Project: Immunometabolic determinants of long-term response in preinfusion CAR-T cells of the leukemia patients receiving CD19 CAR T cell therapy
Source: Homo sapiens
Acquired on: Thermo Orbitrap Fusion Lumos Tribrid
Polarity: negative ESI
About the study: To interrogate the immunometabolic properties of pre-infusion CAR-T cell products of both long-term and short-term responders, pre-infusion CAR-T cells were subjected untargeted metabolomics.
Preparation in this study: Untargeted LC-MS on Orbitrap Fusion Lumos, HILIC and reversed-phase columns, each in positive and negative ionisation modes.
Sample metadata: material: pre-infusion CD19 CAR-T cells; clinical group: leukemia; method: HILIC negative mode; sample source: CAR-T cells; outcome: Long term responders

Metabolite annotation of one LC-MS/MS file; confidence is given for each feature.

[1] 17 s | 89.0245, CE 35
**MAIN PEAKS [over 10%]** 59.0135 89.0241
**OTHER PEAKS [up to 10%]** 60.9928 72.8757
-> Ion C3H5O3-, likely [M-H]- of C3H6O3; structure open.
Peak formulas, by exact mass: 89.0241 = C3H5O3- (precursor); 60.9928 = CHO3- (loss of C2H4); 59.0135 = C2H3O2- (loss of CH2O)
Chance of each structure for C3H6O3 [M-H]-: 3-hydroxypropionic acid, O=C(O)CCO: 0.36; Methoxyacetic acid, COCC(=O)O: 0.13; prop-1-ene-1,1,3-triol, OCC=C(O)O (in silico): 0.03; something else: 0.48

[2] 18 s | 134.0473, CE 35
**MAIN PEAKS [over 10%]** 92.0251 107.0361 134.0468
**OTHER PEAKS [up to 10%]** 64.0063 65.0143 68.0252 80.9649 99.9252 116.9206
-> Adenine, Nc1nc[nH]c2ncnc1-2; C5H5N5, [M-H]-. No standard was run.
Peak formulas, by exact mass: 134.0468 = C5H4N5- (precursor); 107.0361 = C4H3N4- (loss of HCN); 92.0251 = C4H2N3- (loss of CH2N2); 65.0143 = C3HN2- (loss of C2H3N3)
Chance of each structure for C5H5N5 [M-H]-: Adenine, Nc1nc[nH]c2ncnc1-2: 0.95; something else: 0.05

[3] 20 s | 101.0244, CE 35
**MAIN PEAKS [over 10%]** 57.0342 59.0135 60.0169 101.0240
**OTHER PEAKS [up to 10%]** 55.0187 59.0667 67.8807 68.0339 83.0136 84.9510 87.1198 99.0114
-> Composition C4H5O3-; not identified further.
Peak formulas, by exact mass: 101.0240 = C4H5O3- (precursor); 83.0136 = C4H3O2- (loss of H2O); 59.0135 = C2H3O2- (loss of C2H2O); 57.0342 = C3H5O- (loss of CO2); 55.0187 = C3H3O- (loss of CH2O2)

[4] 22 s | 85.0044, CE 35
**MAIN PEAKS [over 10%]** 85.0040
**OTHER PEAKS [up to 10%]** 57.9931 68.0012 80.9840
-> Ion C2HN2O2-, likely [M-H]- of C2H2N2O2; structure open.
Peak formulas, by exact mass: 85.0040 = C2HN2O2- (precursor); 68.0012 = C2N2O-•; 57.9931 = CNO2- (loss of HCN)

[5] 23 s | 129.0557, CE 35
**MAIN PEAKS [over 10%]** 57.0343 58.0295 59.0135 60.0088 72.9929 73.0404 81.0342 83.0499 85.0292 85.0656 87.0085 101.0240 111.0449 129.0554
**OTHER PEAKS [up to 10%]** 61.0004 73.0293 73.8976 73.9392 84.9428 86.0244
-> Composition C6H9O3-; not identified further.
Peak formulas, by exact mass: 129.0554 = C6H9O3- (precursor); 111.0449 = C6H7O2- (loss of H2O); 101.0240 = C4H5O3- (loss of C2H4); 87.0085 = C3H3O3- (loss of C3H6); 85.0656 = C5H9O- (loss of CO2); 85.0292 = C4H5O2- (loss of C2H4O); 83.0499 = C5H7O- (loss of CH2O2); 81.0342 = C5H5O- (loss of CH4O2); 73.0293 = C3H5O2- (loss of C3H4O); 72.9929 = C2HO3- (loss of C4H8); 59.0135 = C2H3O2- (loss of C4H6O); 57.0343 = C3H5O- (loss of C3H4O2)

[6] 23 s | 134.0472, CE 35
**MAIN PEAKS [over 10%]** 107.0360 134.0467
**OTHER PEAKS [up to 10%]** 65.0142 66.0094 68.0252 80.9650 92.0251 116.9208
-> Adenine, Nc1nc[nH]c2ncnc1-2; C5H5N5, [M-H]-. No standard was run.
Peak formulas, by exact mass: 134.0467 = C5H4N5- (precursor); 107.0360 = C4H3N4- (loss of HCN); 92.0251 = C4H2N3- (loss of CH2N2); 65.0142 = C3HN2- (loss of C2H3N3)
Chance of each structure for C5H5N5 [M-H]-: Adenine, Nc1nc[nH]c2ncnc1-2: 0.95; something else: 0.05

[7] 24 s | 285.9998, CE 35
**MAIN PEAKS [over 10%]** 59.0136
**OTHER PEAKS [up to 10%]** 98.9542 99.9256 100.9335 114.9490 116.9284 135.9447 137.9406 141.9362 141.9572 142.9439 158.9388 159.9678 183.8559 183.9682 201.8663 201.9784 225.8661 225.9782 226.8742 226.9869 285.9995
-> No confident match or formula.

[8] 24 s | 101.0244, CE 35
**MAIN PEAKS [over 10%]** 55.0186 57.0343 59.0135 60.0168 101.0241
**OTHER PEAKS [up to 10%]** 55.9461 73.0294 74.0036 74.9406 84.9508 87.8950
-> Composition C4H5O3-; not identified further.
Peak formulas, by exact mass: 101.0241 = C4H5O3- (precursor); 73.0294 = C3H5O2- (loss of CO); 59.0135 = C2H3O2- (loss of C2H2O); 57.0343 = C3H5O- (loss of CO2); 55.0186 = C3H3O- (loss of CH2O2)

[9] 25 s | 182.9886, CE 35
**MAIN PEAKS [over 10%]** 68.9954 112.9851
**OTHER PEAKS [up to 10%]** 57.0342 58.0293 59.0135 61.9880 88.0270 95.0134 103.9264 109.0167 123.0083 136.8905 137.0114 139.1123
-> Composition C3HF6O2-; not identified further.
Peak formulas, by exact mass: 112.9851 = C2F3O2- (loss of CHF3); 68.9954 = CF3-

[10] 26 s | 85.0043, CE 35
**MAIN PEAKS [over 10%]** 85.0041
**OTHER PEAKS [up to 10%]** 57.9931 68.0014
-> Ion C2HN2O2-, likely [M-H]- of C2H2N2O2; structure open.
Peak formulas, by exact mass: 85.0041 = C2HN2O2- (precursor); 68.0014 = C2N2O-•; 57.9931 = CNO2- (loss of HCN)
Chance of each structure for C2H2N2O2 [M-H]-: 1-cyano-N-hydroxyformamide, N#CC(=O)NO: 0.50; Furoxan, [O-][n+]1ccno1: 0.07; something else: 0.43

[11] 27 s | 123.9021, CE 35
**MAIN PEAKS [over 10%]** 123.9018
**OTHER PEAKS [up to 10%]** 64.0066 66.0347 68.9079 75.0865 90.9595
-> Unassigned.

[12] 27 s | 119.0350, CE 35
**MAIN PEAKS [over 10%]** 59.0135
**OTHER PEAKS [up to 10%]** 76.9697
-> Composition C4H7O4-; not identified further.
Peak formulas, by exact mass: 59.0135 = C2H3O2- (loss of C2H4O2)
